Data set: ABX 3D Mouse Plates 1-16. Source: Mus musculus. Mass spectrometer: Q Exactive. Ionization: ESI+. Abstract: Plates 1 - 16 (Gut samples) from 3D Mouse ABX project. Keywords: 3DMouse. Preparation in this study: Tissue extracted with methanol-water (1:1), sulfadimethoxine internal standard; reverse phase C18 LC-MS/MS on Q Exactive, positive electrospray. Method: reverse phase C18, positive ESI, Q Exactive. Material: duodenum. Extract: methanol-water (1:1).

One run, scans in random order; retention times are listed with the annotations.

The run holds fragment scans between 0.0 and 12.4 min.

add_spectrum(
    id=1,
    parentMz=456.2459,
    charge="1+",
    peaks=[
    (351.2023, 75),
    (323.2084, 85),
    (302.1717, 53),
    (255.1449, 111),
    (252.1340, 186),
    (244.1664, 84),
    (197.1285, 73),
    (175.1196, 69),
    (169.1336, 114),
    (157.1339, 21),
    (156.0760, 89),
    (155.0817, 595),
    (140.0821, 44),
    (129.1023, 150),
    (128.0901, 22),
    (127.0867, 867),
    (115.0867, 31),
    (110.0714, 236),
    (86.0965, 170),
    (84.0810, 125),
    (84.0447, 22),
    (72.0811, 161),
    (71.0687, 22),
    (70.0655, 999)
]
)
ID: Ion C20H34N5O7+, likely [M+H]+ of C20H33N5O7; structure open. (p = 0.98). Observed at 33 s.
Annotated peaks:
  351.2023: C17H27N4O4+
  323.2084: C16H27N4O3+
  302.1717: C13H24N3O5+
  252.1340: C12H18N3O3+
  244.1664: C11H22N3O3+
  197.1285: C10H17N2O2+
  175.1196: C6H15N4O2+
  169.1336: C9H17N2O+
  156.0760: C6H10N3O2+
  155.0817: C7H11N2O2+
  140.0821: C6H10N3O+
  129.1023: C6H13N2O+
  127.0867: C6H11N2O+
  110.0714: C5H8N3+
  86.0965: C5H12N+
  84.0810: C5H10N+
  72.0811: C4H10N+
  70.0655: C4H8N+
Chance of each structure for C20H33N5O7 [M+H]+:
  CC(C)C(NC(=O)C1CCCN1C(=O)C1CCCN1C(=O)CN)C(=O)NC(CO)C(=O)O (in silico) 0.22
  other 0.78

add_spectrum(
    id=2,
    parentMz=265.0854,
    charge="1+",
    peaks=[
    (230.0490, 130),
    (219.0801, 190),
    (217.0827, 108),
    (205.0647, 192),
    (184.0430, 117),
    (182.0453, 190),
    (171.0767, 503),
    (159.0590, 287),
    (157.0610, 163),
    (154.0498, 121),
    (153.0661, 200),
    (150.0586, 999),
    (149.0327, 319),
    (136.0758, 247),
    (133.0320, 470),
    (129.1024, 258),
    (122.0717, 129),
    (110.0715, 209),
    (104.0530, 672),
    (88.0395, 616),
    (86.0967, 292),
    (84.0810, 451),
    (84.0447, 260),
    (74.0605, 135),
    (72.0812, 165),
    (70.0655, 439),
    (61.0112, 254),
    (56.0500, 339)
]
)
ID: Ion C9H17N2O5S+, likely [M+H]+ of C9H16N2O5S; structure open. (p = 0.98). Observed at 26 s.
Annotated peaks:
  230.0490: C9H12NO4S+ (H2O + NH3 lost)
  219.0801: C8H15N2O3S+ (CH2O2 lost)
  217.0827: C8H13N2O5+ (CH4S lost)
  205.0647: C7H13N2O3S+ (C2H4O2 lost)
  184.0430: C8H10NO2S+ (CH7NO3 lost)
  182.0453: C8H8NO4+ (CH9NOS lost)
  171.0767: C7H11N2O3+ (C2H6O2S lost)
  159.0590: C6H11N2OS+
  157.0610: C6H9N2O3+
  154.0498: C7H8NO3+
  153.0661: C7H9N2O2+
  150.0586: C5H12NO2S+
  136.0758: C8H10NO+
  133.0320: C5H9O2S+
  129.1024: C6H13N2O+
  104.0530: C4H10NS+
  88.0395: C3H6NO2+
  86.0967: C5H12N+
  84.0810: C5H10N+
  84.0447: C4H6NO+
  74.0605: C3H8NO+
  72.0812: C4H10N+
  70.0655: C4H8N+
  61.0112: C2H5S+
  56.0500: C3H6N+
Chance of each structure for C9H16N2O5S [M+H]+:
  Asp-Met, CSCCC(NC(=O)C(N)CC(=O)O)C(=O)O 0.47
  other 0.53

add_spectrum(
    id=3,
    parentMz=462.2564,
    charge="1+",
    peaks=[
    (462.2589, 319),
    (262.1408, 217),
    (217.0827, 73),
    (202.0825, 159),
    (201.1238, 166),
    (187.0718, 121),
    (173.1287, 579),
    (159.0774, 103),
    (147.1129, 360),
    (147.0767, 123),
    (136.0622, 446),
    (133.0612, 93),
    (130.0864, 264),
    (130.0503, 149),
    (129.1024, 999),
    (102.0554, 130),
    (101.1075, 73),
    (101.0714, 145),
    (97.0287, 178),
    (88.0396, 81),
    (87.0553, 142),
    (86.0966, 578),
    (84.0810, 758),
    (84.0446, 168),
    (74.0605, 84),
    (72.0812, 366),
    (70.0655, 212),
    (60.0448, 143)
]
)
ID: Ion C19H36N5O8+, likely [M+H]+ of C19H35N5O8; structure open. (p = 0.97). Observed at 21 s.
Annotated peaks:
  462.2589: C19H36N5O8+ (precursor)
  262.1408: C10H20N3O5+
  217.0827: C8H13N2O5+
  202.0825: C7H12N3O4+
  201.1238: C9H17N2O3+
  187.0718: C7H11N2O4+
  173.1287: C8H17N2O2+
  159.0774: C6H11N2O3+
  147.1129: C6H15N2O2+
  147.0767: C5H11N2O3+
  136.0622: C5H6N5+
  133.0612: C4H9N2O3+
  130.0864: C6H12NO2+
  130.0503: C5H8NO3+
  129.1024: C6H13N2O+
  102.0554: C4H8NO2+
  101.1075: C5H13N2+
  101.0714: C4H9N2O+
  97.0287: C5H5O2+
  88.0396: C3H6NO2+
  87.0553: C3H7N2O+
  86.0966: C5H12N+
  84.0810: C5H10N+
  84.0446: C4H6NO+
  74.0605: C3H8NO+
  72.0812: C4H10N+
  70.0655: C4H8N+
  60.0448: C2H6NO+
Chance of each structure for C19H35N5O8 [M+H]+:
  CC(C)CC(NC(=O)C(N)CO)C(=O)NC(CC(=O)O)C(=O)NC(CCCCN)C(=O)O (in silico) 0.08
  CCC(C)C(NC(=O)C(N)CO)C(=O)NC(CC(=O)O)C(=O)NC(CCCCN)C(=O)O (in silico) 0.05
  other 0.87

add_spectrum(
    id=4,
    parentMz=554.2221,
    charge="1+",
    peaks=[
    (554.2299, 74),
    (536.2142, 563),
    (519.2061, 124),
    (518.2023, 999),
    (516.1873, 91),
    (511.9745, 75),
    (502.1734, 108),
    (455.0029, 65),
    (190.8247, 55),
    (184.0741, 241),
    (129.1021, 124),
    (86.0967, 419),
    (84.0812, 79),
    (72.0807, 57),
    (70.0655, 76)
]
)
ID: Ion C26H27F3N9O2+; neutral C26H26F3N9O2, RDBE 17; structure open. Observed at 276 s.
Annotated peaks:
  554.2299: C26H27F3N9O2+ (precursor)
  536.2142: C26H25F3N9O+ (H2O lost)
  518.2023: C26H23F3N9+ (2 H2O lost)
  502.1734: C25H19F3N9+ (CH8O2 lost)
  129.1021: C6H13N2O+
  86.0967: C5H12N+
  84.0812: C5H10N+
  72.0807: C4H10N+
  70.0655: C4H8N+

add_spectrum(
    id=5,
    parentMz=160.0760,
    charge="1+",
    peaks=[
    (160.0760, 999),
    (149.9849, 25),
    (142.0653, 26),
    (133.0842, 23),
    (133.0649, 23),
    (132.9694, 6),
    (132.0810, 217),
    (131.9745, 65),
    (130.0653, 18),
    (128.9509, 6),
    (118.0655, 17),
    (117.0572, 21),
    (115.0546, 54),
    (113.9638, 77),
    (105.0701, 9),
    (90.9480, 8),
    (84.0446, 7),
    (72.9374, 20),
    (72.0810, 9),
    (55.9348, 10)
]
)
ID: Ion formula C10H10NO+; adduct and structure open. (p = 0.98). Observed at 68 s.
Annotated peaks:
  160.0760: C10H10NO+ (precursor)
  142.0653: C10H8N+ (H2O lost)
  133.0649: C9H9O+ (HCN lost)
  132.0810: C9H10N+ (CO lost)
  130.0653: C9H8N+ (CH2O lost)
  118.0655: C8H8N+ (C2H2O lost)
  115.0546: C9H7+ (CH3NO lost)
  105.0701: C8H9+ (C2HNO lost)

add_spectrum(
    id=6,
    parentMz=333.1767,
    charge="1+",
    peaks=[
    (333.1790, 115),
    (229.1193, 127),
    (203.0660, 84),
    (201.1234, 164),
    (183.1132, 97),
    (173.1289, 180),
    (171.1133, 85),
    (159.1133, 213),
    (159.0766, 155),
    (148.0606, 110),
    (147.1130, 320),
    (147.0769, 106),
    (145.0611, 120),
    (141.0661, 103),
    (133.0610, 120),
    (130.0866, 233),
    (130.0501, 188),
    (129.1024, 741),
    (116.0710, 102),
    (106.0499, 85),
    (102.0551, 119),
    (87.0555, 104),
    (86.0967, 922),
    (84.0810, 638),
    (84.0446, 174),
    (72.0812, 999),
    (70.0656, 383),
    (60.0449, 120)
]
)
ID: Best ion formula, uncertain: C13H25N4O6+. (p = 0.65). Observed at 20 s.
Annotated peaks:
  333.1790: C13H25N4O6+ (precursor)
  229.1193: C10H17N2O4+
  203.0660: C7H11N2O5+
  201.1234: C9H17N2O3+
  183.1132: C9H15N2O2+
  173.1289: C8H17N2O2+
  171.1133: C8H15N2O2+
  159.1133: C7H15N2O2+
  159.0766: C6H11N2O3+
  148.0606: C5H10NO4+
  147.1130: C6H15N2O2+
  147.0769: C5H11N2O3+
  145.0611: C5H9N2O3+
  141.0661: C6H9N2O2+
  133.0610: C4H9N2O3+
  130.0866: C6H12NO2+
  130.0501: C5H8NO3+
  129.1024: C6H13N2O+
  116.0710: C5H10NO2+
  106.0499: C3H8NO3+
  102.0551: C4H8NO2+
  87.0555: C3H7N2O+
  86.0967: C5H12N+
  84.0810: C5H10N+
  84.0446: C4H6NO+
  72.0812: C4H10N+
  70.0656: C4H8N+
  60.0449: C2H6NO+

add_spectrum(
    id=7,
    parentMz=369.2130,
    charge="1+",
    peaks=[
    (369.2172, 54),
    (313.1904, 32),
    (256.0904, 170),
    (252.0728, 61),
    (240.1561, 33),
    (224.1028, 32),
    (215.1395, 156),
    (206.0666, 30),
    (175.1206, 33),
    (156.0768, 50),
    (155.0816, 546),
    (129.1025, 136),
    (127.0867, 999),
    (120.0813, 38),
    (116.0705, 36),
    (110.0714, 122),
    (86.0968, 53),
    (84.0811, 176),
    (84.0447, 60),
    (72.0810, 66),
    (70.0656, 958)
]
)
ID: Ion C17H29N4O5+, likely [M+H]+ of C17H28N4O5; structure open. (p = 0.97). Observed at 52 s.
Annotated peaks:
  369.2172: C17H29N4O5+ (precursor)
  215.1395: C10H19N2O3+
  156.0768: C6H10N3O2+
  155.0816: C7H11N2O2+
  129.1025: C6H13N2O+
  127.0867: C6H11N2O+
  110.0714: C5H8N3+
  86.0968: C5H12N+
  84.0811: C5H10N+
  84.0447: C4H6NO+
  72.0810: C4H10N+
  70.0656: C4H8N+
Chance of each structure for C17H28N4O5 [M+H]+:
  CC(C)C(NC(=O)C1CCCN1C(=O)C1CCCN1C(=O)CN)C(=O)O (in silico) 0.22
  other 0.78
